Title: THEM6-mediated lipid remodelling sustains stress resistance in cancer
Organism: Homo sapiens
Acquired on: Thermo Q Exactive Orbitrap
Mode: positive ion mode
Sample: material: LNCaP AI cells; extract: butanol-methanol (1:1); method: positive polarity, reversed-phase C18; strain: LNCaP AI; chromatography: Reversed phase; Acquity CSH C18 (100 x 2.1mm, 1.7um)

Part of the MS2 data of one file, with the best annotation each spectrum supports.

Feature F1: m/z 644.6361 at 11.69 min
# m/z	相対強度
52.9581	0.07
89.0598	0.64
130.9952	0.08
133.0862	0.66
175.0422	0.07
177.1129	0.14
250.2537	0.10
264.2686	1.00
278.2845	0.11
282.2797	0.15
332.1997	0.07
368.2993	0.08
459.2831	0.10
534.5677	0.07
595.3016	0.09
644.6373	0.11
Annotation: ceramide; Cer 18:1;O2/25:1; C43H83NO3; [M+H-H2O]+.
Fragment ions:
644.6373 precursor
282.2797 C18H36NO+
278.2845 C19H36N+
264.2686 C18H34N+
250.2537 C17H32N+

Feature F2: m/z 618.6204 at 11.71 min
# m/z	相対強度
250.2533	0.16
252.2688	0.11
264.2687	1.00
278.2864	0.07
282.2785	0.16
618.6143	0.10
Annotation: Ion formula C41H80NO2+; adduct and structure open. Likely class: Sphingolipids. Estimated probability 1.00.
Fragment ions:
618.6143 precursor
282.2785 C18H36NO+
264.2687 C18H34N+
252.2688 C17H34N+
250.2533 C17H32N+

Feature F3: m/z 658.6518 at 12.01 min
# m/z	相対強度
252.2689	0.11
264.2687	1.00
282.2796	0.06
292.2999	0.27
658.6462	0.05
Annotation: [M+H-H2O]+ of Cer 18:1;O2/26:1, C44H85NO3 (rule-based lipid annotation).
Fragment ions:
658.6462 precursor
292.2999 C20H38N+
282.2796 C18H36NO+
264.2687 C18H34N+
252.2689 C17H34N+

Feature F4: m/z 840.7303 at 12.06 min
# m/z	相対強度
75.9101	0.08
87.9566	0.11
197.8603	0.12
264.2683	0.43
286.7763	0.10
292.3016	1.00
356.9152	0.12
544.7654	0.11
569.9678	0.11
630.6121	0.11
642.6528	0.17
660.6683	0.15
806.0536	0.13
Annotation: hexosylceramide; HexCer 44:1;O2; C50H97NO8; [M+H]+. Only the total of carbons and double bonds is known.
Fragment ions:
660.6683 C44H86NO2+
642.6528 C44H84NO+
264.2683 C18H34N+

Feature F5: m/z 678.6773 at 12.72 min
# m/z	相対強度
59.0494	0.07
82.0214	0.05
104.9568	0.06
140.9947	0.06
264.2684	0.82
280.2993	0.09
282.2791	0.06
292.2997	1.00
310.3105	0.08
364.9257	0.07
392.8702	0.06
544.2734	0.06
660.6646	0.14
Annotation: Fragments are those of a ceramide. Mass fits Cer 44:1;O2, C44H87NO3, as [M+H]+.
Fragment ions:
660.6646 C44H86NO2+ (loss of H2O)
310.3105 C20H40NO+
292.2997 C20H38N+
282.2791 C18H36NO+
280.2993 C19H38N+
264.2684 C18H34N+
59.0494 C3H7O+

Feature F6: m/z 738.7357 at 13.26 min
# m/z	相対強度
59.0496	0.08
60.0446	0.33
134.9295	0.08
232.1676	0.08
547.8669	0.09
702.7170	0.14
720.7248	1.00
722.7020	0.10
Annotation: Lipid Cer 47:0;O3 (C47H95NO4, [M+H]+); chains and positions are not fixed. Estimated probability 0.97.
Fragment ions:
722.7020 C46H92NO4+ (loss of CH4)
720.7248 C47H94NO3+ (loss of H2O)
60.0446 C2H6NO+
59.0496 C3H7O+

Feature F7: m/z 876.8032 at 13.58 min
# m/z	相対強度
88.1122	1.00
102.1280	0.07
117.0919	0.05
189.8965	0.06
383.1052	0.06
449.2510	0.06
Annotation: Ion formula C55H106NO6+; adduct and structure open. Estimated probability 0.91.
Fragment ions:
117.0919 C6H13O2+

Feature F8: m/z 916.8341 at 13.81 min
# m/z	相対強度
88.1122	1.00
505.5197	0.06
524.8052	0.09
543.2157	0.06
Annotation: Ion formula C58H110NO6+; adduct and structure open. Likely class: Glycerolipids. Estimated probability 0.92.

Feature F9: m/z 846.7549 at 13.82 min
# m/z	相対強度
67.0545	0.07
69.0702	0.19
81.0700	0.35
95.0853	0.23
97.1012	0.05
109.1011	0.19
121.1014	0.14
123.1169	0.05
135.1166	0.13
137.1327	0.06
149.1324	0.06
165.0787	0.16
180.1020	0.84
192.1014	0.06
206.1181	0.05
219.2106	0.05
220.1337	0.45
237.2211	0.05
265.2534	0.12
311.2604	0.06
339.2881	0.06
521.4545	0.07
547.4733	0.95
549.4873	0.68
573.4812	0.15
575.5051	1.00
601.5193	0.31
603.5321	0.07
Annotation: Ion formula C53H100NO6+; adduct and structure open. Likely class: Glycerolipids. Estimated probability 1.00.
Fragment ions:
601.5193 C39H69O4+
575.5051 C37H67O4+
549.4873 C35H65O4+
547.4733 C35H63O4+
265.2534 C18H33O+
237.2211 C16H29O+
220.1337 C13H18NO2+
219.2106 C16H27+
206.1181 C12H16NO2+
192.1014 C11H14NO2+
180.1020 C10H14NO2+
165.0787 C9H11NO2+•
149.1324 C11H17+
137.1327 C10H17+
135.1166 C10H15+
123.1169 C9H15+
121.1014 C9H13+
109.1011 C8H13+
97.1012 C7H13+
95.0853 C7H11+
81.0700 C6H9+
69.0702 C5H9+
67.0545 C5H7+

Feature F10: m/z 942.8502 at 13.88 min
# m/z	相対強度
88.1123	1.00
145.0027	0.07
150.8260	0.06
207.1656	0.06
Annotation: Ion formula C60H112NO6+; adduct and structure open. Estimated probability 0.91.

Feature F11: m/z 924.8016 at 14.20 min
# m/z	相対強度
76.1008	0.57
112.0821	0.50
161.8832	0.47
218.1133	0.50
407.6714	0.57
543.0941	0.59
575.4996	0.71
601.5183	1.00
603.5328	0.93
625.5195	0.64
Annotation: triacylglycerol; TG 56:6; C59H102O6; [M+NH4]+. Sum composition; the individual chains are not resolved.
Fragment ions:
625.5195 C41H69O4+
603.5328 C39H71O4+
601.5183 C39H69O4+

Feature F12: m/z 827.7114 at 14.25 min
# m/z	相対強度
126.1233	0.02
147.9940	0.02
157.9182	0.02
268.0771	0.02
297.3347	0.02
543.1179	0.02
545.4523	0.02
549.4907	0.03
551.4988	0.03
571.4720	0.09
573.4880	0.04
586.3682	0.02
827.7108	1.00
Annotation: Best ion formula, uncertain: C51H96NaO6+.
Fragment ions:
827.7108 precursor
571.4720 C35H64NaO4+
549.4907 C35H65O4+
545.4523 C33H62NaO4+

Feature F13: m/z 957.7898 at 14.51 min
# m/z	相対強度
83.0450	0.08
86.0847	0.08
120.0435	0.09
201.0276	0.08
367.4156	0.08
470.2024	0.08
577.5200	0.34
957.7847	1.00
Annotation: Not annotated.

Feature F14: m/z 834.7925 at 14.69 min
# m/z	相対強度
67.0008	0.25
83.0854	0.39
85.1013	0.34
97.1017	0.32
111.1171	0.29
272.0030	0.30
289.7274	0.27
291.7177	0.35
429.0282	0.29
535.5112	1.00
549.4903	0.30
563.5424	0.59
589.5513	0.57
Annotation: Best ion formula, uncertain: C53H104NO5+.
Fragment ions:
563.5424 C37H71O3+
549.4903 C35H65O4+
535.5112 C35H67O3+
111.1171 C8H15+
97.1017 C7H13+
85.1013 C6H13+
83.0854 C6H11+

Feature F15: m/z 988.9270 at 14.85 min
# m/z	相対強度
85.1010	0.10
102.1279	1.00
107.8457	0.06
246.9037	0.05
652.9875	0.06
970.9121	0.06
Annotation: Ion formula C63H122NO6+; adduct and structure open. Estimated probability 0.90.
Fragment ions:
85.1010 C6H13+

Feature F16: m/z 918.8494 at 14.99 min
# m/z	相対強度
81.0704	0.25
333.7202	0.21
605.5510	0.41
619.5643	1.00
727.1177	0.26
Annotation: Likely formula C58H108O6 ([M+NH4]+, ion C58H112NO6+). Likely class: Glycerolipids. Estimated probability 0.98.
Fragment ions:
619.5643 C40H75O4+
605.5510 C39H73O4+
81.0704 C6H9+

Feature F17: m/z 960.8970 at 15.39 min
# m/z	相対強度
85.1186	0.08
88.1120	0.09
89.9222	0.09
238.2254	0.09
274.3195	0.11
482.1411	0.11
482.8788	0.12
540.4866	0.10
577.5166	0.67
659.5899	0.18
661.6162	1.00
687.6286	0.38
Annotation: [M+NH4]+ of TG 58:2, C61H114O6 (rule-based lipid annotation). Only the total of carbons and double bonds is known.
Fragment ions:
687.6286 C45H83O4+
661.6162 C43H81O4+
88.1120 C5H14N+
